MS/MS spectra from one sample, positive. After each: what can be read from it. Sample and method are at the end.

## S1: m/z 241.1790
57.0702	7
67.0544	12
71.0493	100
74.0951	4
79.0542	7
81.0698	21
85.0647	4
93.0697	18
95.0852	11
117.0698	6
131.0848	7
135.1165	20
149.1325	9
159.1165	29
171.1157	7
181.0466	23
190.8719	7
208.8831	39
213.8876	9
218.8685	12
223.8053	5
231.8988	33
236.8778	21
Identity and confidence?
Ion formula C14H25O3+; adduct and structure open. Estimated probability 0.99. Retention 5.8 min.
Peak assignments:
- m/z 57.0702 C4H9+ (C10H16O3 lost)
- m/z 67.0544 C5H7+ (C9H18O3 lost)
- m/z 71.0493 C4H7O+ (C10H18O2 lost)
- m/z 79.0542 C6H7+ (C8H18O3 lost)
- m/z 81.0698 C6H9+ (C8H16O3 lost)
- m/z 85.0647 C5H9O+ (C9H16O2 lost)
- m/z 93.0697 C7H9+ (C7H16O3 lost)
- m/z 95.0852 C7H11+ (C7H14O3 lost)
- m/z 117.0698 C9H9+ (C5H16O3 lost)
- m/z 131.0848 C10H11+ (C4H14O3 lost)
- m/z 135.1165 C10H15+ (C4H10O3 lost)
- m/z 149.1325 C11H17+ (C3H8O3 lost)
- m/z 159.1165 C12H15+ (C2H10O3 lost)
- m/z 171.1157 C13H15+ (CH10O3 lost)

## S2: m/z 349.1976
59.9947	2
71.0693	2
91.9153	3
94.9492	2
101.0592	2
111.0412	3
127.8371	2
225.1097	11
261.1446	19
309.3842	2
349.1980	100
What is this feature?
Ion C18H30NaO5+, likely [M+Na]+ of C18H30O5; structure open. Estimated probability 0.94. Retention 4.6 min.
Chance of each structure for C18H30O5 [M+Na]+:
- CCC(O)C1CC(C=CC=CCCCCCCCC(=O)O)OO1, p=0.09
- not listed, p=0.91
Peak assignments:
- m/z 101.0592 C5H9O2+
- m/z 111.0412 C4H8NaO2+
- m/z 225.1097 C10H18NaO4+ (C8H12O lost)
- m/z 261.1446 C14H22NaO3+ (C4H8O2 lost)
- m/z 349.1980 C18H30NaO5+ precursor

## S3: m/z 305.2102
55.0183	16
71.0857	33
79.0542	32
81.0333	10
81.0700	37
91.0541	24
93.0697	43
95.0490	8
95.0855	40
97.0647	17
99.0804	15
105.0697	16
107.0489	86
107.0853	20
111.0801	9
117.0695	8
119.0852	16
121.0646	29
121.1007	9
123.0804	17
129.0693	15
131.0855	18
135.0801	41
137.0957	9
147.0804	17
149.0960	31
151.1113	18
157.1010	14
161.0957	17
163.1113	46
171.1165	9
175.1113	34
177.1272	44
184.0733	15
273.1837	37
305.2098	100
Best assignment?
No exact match. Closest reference: FA 20:4;O ([M+H-H2O]+ 303.2319), shifted by +1.9793 (+O -CH2). That gives C19H29O3+. The link is tentative. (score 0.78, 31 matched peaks). Retention 6.0 min.
Peak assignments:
- m/z 71.0857 C5H11+
- m/z 79.0542 C6H7+
- m/z 81.0333 C5H5O+
- m/z 81.0700 C6H9+
- m/z 91.0541 C7H7+
- m/z 93.0697 C7H9+
- m/z 95.0490 C6H7O+
- m/z 95.0855 C7H11+
- m/z 97.0647 C6H9O+
- m/z 105.0697 C8H9+
- m/z 107.0489 C7H7O+ (C12H22O2 lost)
- m/z 107.0853 C8H11+ (C11H18O3 lost)
- m/z 111.0801 C7H11O+ (C12H18O2 lost)
- m/z 117.0695 C9H9+ (C10H20O3 lost)
- m/z 119.0852 C9H11+ (C10H18O3 lost)
- m/z 121.0646 C8H9O+ (C11H20O2 lost)
- m/z 121.1007 C9H13+ (C10H16O3 lost)
- m/z 123.0804 C8H11O+ (C11H18O2 lost)
- m/z 129.0693 C10H9+ (C9H20O3 lost)
- m/z 131.0855 C10H11+ (C9H18O3 lost)
- m/z 135.0801 C9H11O+ (C10H18O2 lost)
- m/z 137.0957 C9H13O+ (C10H16O2 lost)
- m/z 147.0804 C10H11O+ (C9H18O2 lost)
- m/z 149.0960 C10H13O+ (C9H16O2 lost)
- m/z 151.1113 C10H15O+ (C9H14O2 lost)
- m/z 157.1010 C12H13+ (C7H16O3 lost)
- m/z 161.0957 C11H13O+ (C8H16O2 lost)
- m/z 163.1113 C11H15O+ (C8H14O2 lost)
- m/z 171.1165 C13H15+ (C6H14O3 lost)
- m/z 175.1113 C12H15O+ (C7H14O2 lost)
- m/z 177.1272 C12H17O+ (C7H12O2 lost)
- m/z 305.2098 C19H29O3+ precursor

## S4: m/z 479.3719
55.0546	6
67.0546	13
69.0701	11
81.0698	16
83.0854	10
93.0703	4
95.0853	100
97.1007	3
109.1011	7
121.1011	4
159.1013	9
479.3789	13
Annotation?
Level 4: C29H51O5+. Retention 8.8 min.
Peak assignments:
- m/z 55.0546 C4H7+
- m/z 67.0546 C5H7+
- m/z 69.0701 C5H9+
- m/z 81.0698 C6H9+
- m/z 83.0854 C6H11+
- m/z 93.0703 C7H9+
- m/z 95.0853 C7H11+
- m/z 109.1011 C8H13+
- m/z 159.1013 C8H15O3+

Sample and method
Organism or sample type: Mus musculus
Instrument: Q Exactive
Preparation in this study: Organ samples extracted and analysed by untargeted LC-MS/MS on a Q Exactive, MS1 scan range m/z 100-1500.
Material: heart
Sex: female
Dataset: ABX 3D Mouse Plates 22-28
